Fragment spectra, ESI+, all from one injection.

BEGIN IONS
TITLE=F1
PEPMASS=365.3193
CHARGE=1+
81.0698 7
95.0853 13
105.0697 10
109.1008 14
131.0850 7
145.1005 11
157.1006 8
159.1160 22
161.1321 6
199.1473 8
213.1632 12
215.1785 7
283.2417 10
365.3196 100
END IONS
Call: Composition C27H41+; not identified further. Estimated probability 0.99. tR 859 s.
Candidates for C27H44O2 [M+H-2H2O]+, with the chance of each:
- CC(C)=CCCC(C)C1CCC2C3C(O)C=C4CC(O)CCC4(C)C3CCC12C (0.09)
- cholesta-5,7-dien-3beta,25-diol, CC(CCCC(C)(C)O)C1CCC2C3=CC=C4CC(O)CCC4(C)C3CCC21C (0.04)
- other (0.87)
Peak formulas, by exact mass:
- 81.0698 = C6H9+
- 95.0853 = C7H11+
- 105.0697 = C8H9+
- 109.1008 = C8H13+
- 131.0850 = C10H11+
- 145.1005 = C11H13+
- 157.1006 = C12H13+
- 159.1160 = C12H15+
- 161.1321 = C12H17+
- 199.1473 = C15H19+ loss of C12H22
- 213.1632 = C16H21+ loss of C11H20
- 215.1785 = C16H23+ loss of C11H18
- 283.2417 = C21H31+ loss of C6H10
- 365.3196 = C27H41+ precursor

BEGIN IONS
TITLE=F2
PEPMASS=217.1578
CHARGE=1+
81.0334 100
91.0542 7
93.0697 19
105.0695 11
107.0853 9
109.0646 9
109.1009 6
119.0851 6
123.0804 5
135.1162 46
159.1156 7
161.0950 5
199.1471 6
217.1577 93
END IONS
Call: Composition C15H21O+; not identified further. Estimated probability 1.00. tR 860 s.
Peak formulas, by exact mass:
- 81.0334 = C5H5O+ loss of C10H16
- 91.0542 = C7H7+ loss of C8H14O
- 93.0697 = C7H9+ loss of C8H12O
- 105.0695 = C8H9+ loss of C7H12O
- 107.0853 = C8H11+ loss of C7H10O
- 109.0646 = C7H9O+ loss of C8H12
- 109.1009 = C8H13+ loss of C7H8O
- 119.0851 = C9H11+ loss of C6H10O
- 123.0804 = C8H11O+ loss of C7H10
- 159.1156 = C12H15+ loss of C3H6O
- 161.0950 = C11H13O+ loss of C4H8
- 199.1471 = C15H19+ loss of H2O
- 217.1577 = C15H21O+ precursor

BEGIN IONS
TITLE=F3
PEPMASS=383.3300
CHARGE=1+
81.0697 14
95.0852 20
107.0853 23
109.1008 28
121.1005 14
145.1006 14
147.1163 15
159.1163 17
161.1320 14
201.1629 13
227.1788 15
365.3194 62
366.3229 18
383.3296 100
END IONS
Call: Composition C27H43O+; not identified further. Estimated probability 1.00. tR 862 s.
Peak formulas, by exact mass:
- 81.0697 = C6H9+
- 95.0852 = C7H11+
- 107.0853 = C8H11+
- 109.1008 = C8H13+
- 145.1006 = C11H13+
- 147.1163 = C11H15+
- 159.1163 = C12H15+
- 161.1320 = C12H17+
- 201.1629 = C15H21+ loss of C12H22O
- 227.1788 = C17H23+ loss of C10H20O
- 365.3194 = C27H41+ loss of H2O
- 383.3296 = C27H43O+ precursor

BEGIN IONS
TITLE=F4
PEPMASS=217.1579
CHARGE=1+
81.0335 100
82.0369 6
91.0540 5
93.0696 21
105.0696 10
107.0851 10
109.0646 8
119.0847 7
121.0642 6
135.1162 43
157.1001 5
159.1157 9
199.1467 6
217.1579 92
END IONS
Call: Composition C15H21O+; not identified further. Estimated probability 1.00. tR 862 s.
Peak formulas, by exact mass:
- 81.0335 = C5H5O+ loss of C10H16
- 91.0540 = C7H7+ loss of C8H14O
- 93.0696 = C7H9+ loss of C8H12O
- 105.0696 = C8H9+ loss of C7H12O
- 107.0851 = C8H11+ loss of C7H10O
- 109.0646 = C7H9O+ loss of C8H12
- 119.0847 = C9H11+ loss of C6H10O
- 121.0642 = C8H9O+ loss of C7H12
- 157.1001 = C12H13+ loss of C3H8O
- 159.1157 = C12H15+ loss of C3H6O
- 217.1579 = C15H21O+ precursor

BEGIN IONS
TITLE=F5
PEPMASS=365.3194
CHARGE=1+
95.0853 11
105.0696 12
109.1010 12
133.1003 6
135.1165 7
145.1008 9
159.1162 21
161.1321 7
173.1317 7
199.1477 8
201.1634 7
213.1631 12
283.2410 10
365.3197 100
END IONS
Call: Composition C27H41+; not identified further. Estimated probability 0.99. tR 862 s.
Candidates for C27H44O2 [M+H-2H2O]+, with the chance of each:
- CC(C)=CCCC(C)C1CCC2C3C(O)C=C4CC(O)CCC4(C)C3CCC12C (0.09)
- cholesta-5,7-dien-3beta,25-diol, CC(CCCC(C)(C)O)C1CCC2C3=CC=C4CC(O)CCC4(C)C3CCC21C (0.04)
- other (0.87)
Peak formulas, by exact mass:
- 95.0853 = C7H11+
- 105.0696 = C8H9+
- 109.1010 = C8H13+
- 133.1003 = C10H13+
- 145.1008 = C11H13+
- 159.1162 = C12H15+
- 161.1321 = C12H17+
- 173.1317 = C13H17+ loss of C14H24
- 199.1477 = C15H19+ loss of C12H22
- 201.1634 = C15H21+ loss of C12H20
- 213.1631 = C16H21+ loss of C11H20
- 283.2410 = C21H31+ loss of C6H10
- 365.3197 = C27H41+ precursor

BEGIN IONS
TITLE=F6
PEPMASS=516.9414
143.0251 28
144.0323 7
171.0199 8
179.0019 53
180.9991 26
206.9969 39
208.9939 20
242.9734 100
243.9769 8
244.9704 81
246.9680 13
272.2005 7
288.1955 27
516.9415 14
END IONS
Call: Unknown. tR 862 s.

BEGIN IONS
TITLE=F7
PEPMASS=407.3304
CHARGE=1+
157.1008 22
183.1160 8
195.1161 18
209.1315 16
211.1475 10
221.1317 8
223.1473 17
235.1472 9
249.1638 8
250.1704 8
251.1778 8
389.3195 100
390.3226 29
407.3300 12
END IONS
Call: Best ion formula, uncertain: C29H43O+. Estimated probability 0.78. tR 871 s.
Peak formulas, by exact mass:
- 157.1008 = C12H13+
- 183.1160 = C14H15+
- 195.1161 = C15H15+
- 209.1315 = C16H17+ loss of C13H26O
- 211.1475 = C16H19+ loss of C13H24O
- 221.1317 = C17H17+ loss of C12H26O
- 223.1473 = C17H19+ loss of C12H24O
- 235.1472 = C18H19+ loss of C11H24O
- 249.1638 = C19H21+ loss of C10H22O
- 251.1778 = C19H23+ loss of C10H20O
- 389.3195 = C29H41+ loss of H2O
- 407.3300 = C29H43O+ precursor

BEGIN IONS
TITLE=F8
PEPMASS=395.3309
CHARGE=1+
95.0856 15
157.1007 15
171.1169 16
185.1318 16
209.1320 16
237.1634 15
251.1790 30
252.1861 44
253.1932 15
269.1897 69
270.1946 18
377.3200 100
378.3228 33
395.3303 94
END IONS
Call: Composition C28H43O+; not identified further. Estimated probability 0.99. tR 871 s.
Peak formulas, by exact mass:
- 95.0856 = C7H11+
- 157.1007 = C12H13+
- 171.1169 = C13H15+
- 185.1318 = C14H17+
- 209.1320 = C16H17+ loss of C12H26O
- 237.1634 = C18H21+ loss of C10H22O
- 251.1790 = C19H23+ loss of C9H20O
- 252.1861 = C19H24+•
- 269.1897 = C19H25O+ loss of C9H18
- 377.3200 = C28H41+ loss of H2O
- 395.3303 = C28H43O+ precursor

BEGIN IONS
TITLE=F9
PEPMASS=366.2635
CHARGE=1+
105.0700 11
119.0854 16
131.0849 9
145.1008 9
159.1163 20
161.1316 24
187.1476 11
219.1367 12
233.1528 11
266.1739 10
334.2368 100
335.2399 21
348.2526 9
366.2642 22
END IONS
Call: Likely formula C21H35NO4 ([M+H]+, ion C21H36NO4+). Estimated probability 0.75. tR 872 s.
Peak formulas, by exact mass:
- 105.0700 = C8H9+
- 119.0854 = C9H11+
- 131.0849 = C10H11+
- 145.1008 = C11H13+
- 159.1163 = C12H15+
- 161.1316 = C12H17+
- 187.1476 = C14H19+ loss of C7H17NO4
- 219.1367 = C14H19O2+ loss of C7H17NO2
- 233.1528 = C15H21O2+ loss of C6H15NO2
- 266.1739 = C15H24NO3+ loss of C6H12O
- 334.2368 = C20H32NO3+ loss of CH4O
- 348.2526 = C21H34NO3+ loss of H2O
- 366.2642 = C21H36NO4+ precursor

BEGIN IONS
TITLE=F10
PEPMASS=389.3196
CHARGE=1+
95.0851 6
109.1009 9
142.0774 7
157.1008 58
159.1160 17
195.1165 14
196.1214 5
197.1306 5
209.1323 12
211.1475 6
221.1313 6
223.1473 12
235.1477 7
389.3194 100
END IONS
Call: Best ion formula, uncertain: C29H41+. Estimated probability 0.81. tR 873 s.
Peak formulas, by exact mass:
- 95.0851 = C7H11+
- 109.1009 = C8H13+
- 142.0774 = C11H10+•
- 157.1008 = C12H13+
- 159.1160 = C12H15+
- 195.1165 = C15H15+ loss of C14H26
- 209.1323 = C16H17+ loss of C13H24
- 211.1475 = C16H19+ loss of C13H22
- 221.1313 = C17H17+ loss of C12H24
- 223.1473 = C17H19+ loss of C12H22
- 235.1477 = C18H19+ loss of C11H22
- 389.3194 = C29H41+ precursor

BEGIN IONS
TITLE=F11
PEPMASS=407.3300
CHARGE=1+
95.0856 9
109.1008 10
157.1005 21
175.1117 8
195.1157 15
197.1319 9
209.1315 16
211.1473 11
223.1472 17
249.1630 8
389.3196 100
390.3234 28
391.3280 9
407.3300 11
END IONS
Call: Best ion formula, uncertain: C29H43O+. Likely class: Steroids and steroid derivatives. Estimated probability 0.78. tR 873 s.
Peak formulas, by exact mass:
- 95.0856 = C7H11+
- 109.1008 = C8H13+
- 157.1005 = C12H13+
- 175.1117 = C12H15O+
- 195.1157 = C15H15+
- 197.1319 = C15H17+
- 209.1315 = C16H17+ loss of C13H26O
- 211.1473 = C16H19+ loss of C13H24O
- 223.1472 = C17H19+ loss of C12H24O
- 249.1630 = C19H21+ loss of C10H22O
- 389.3196 = C29H41+ loss of H2O
- 407.3300 = C29H43O+ precursor

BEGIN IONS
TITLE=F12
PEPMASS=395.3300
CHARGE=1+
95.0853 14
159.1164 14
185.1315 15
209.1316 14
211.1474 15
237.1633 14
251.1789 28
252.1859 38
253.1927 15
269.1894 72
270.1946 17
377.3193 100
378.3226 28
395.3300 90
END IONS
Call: Composition C28H43O+; not identified further. Estimated probability 0.99. tR 874 s.
Peak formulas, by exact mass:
- 95.0853 = C7H11+
- 159.1164 = C12H15+
- 185.1315 = C14H17+
- 209.1316 = C16H17+ loss of C12H26O
- 211.1474 = C16H19+ loss of C12H24O
- 237.1633 = C18H21+ loss of C10H22O
- 251.1789 = C19H23+ loss of C9H20O
- 252.1859 = C19H24+•
- 269.1894 = C19H25O+ loss of C9H18
- 377.3193 = C28H41+ loss of H2O
- 395.3300 = C28H43O+ precursor

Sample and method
Organism: Dysidea (sponge)
Material: frozen sponge tissue
Extract: dichloromethane-methanol (1:1)
Setting: Solomon Islands
Method: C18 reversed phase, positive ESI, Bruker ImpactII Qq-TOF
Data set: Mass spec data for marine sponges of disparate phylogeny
Keywords: Marine sponge, Natural products
MassIVE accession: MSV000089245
